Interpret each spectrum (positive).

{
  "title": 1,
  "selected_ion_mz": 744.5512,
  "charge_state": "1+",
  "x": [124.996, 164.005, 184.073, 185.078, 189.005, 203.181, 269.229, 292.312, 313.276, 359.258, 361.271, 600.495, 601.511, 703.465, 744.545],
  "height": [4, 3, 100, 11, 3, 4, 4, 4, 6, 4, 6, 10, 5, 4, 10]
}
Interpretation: The ion is C41H79NO8P+. (p = 0.94). Retention 13.1 min.
Assigned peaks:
  184.073 = C5H15NO4P+
  203.181 = C15H23+
  269.229 = C20H29+
  361.271 = C23H37O3+
  744.545 = precursor

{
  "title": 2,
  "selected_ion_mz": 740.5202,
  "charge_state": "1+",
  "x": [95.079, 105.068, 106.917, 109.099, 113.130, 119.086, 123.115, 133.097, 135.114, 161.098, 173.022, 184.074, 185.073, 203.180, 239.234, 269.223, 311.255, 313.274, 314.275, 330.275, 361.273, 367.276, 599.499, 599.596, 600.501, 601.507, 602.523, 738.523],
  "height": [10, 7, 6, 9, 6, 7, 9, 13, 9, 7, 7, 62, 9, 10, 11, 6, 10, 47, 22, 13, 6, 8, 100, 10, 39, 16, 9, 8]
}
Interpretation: The ion is C41H75NO8P+. Class: Glycerophospholipids. (p = 1.00). Retention 13.2 min.
Assigned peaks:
  119.086 = C9H11+
  123.115 = C9H15+
  184.074 = C5H15NO4P+
  203.180 = C15H23+
  311.255 = C19H35O3+
  313.274 = C19H37O3+
  361.273 = C23H37O3+
  599.499 = C39H67O4+

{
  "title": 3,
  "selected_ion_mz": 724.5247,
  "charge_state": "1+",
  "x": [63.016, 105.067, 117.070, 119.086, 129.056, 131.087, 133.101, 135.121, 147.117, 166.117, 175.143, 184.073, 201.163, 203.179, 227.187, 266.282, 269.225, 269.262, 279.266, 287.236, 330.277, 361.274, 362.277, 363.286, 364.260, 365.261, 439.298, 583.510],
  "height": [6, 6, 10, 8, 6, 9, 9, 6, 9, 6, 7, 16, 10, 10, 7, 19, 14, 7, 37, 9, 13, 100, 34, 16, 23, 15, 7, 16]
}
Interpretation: The ion is C41H75NO7P+. Class: Glycerophospholipids. (p = 1.00). Retention 13.3 min.
Assigned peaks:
  117.070 = C9H9+
  119.086 = C9H11+
  129.056 = C6H9O3+
  131.087 = C10H11+
  133.101 = C10H13+
  147.117 = C11H15+
  184.073 = C5H15NO4P+
  201.163 = C15H21+
  203.179 = C15H23+
  266.282 = C18H36N+
  269.225 = C20H29+
  279.266 = C19H35O+
  287.236 = C20H31O+
  361.274 = C23H37O3+
  363.286 = C23H39O3+
  439.298 = C25H44O4P+
  583.510 = C39H67O3+

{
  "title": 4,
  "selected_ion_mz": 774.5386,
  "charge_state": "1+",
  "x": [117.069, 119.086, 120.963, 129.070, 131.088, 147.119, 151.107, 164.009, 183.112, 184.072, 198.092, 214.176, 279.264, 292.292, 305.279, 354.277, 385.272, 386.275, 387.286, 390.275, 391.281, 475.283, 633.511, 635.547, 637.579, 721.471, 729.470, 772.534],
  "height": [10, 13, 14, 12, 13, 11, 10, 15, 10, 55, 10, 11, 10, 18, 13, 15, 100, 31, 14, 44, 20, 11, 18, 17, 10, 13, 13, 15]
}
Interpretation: The ion is C45H77NO7P+. (p = 0.91). Retention 13.4 min.
Assigned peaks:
  117.069 = C9H9+
  119.086 = C9H11+
  129.070 = C10H9+
  164.009 = C4H7NO4P+
  184.072 = C5H15NO4P+
  198.092 = C13H12NO+
  387.286 = C25H39O3+
  475.283 = C24H44O7P+

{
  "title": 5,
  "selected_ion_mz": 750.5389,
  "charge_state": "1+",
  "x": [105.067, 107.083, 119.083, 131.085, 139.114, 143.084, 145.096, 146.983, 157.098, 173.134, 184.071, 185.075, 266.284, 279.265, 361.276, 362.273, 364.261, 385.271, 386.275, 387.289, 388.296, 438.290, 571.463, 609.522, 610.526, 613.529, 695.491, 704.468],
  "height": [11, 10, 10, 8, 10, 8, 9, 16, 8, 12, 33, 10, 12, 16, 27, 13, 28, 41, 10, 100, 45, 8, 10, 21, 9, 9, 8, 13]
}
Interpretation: The ion is C43H77NO7P+. (p = 0.99). Retention 13.4 min.
Assigned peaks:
  131.085 = C10H11+
  143.084 = C11H11+
  146.983 = C4H4O4P+
  173.134 = C13H17+
  184.071 = C5H15NO4P+
  266.284 = C18H36N+
  279.265 = C19H35O+
  387.289 = C25H39O3+
  613.529 = C37H74O4P+

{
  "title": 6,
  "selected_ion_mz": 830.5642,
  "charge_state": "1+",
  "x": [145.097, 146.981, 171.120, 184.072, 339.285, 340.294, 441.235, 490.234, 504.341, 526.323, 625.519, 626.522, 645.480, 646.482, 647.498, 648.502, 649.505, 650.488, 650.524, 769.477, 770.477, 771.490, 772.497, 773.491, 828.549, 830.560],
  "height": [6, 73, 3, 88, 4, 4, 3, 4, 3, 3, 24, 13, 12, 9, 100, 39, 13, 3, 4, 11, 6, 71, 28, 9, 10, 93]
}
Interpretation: Lipid PC 38:5 (C46H82NO8P, [M+Na]+); chains and positions are not fixed. (p = 0.92). Retention 13.4 min.
Assigned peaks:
  146.981 = C2H5NaO4P+
  339.285 = C19H40NaO3+
  340.294 = C22H39NNa+
  771.490 = C43H73NaO8P+ (C3H9N lost)
  830.560 = precursor

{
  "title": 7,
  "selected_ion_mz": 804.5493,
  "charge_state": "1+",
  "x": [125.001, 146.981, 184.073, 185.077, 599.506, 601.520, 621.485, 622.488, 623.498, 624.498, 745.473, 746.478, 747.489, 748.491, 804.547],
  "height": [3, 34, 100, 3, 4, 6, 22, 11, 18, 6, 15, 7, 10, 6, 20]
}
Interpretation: Lipid PC 38:7 (C46H78NO8P, [M+H]+); chains and positions are not fixed. (p = 0.92). Retention 13.5 min.
Assigned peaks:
  184.073 = C5H15NO4P+
  599.506 = C39H67O4+
  601.520 = C39H69O4+
  745.473 = C43H70O8P+ (C3H9N lost)
  747.489 = C43H72O8P+ (C3H7N lost)
  748.491 = C42H71NO8P+ (C4H8 lost)
  804.547 = precursor

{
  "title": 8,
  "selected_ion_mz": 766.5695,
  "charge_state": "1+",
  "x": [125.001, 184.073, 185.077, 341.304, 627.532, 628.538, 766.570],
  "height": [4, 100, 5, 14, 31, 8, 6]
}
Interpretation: [M+H]+ of PC O-36:5, C44H80NO7P (rule-based lipid annotation). Only the total of carbons and double bonds is known. Retention 13.6 min.
Assigned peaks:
  184.073 = C5H15NO4P+
  341.304 = C21H41O3+
  766.570 = precursor

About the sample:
Species: Mus musculus
Mass spectrometer: maXis
Preparation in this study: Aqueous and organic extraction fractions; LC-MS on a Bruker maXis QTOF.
Sample: extract: aqueous
Project: Mouse dataset
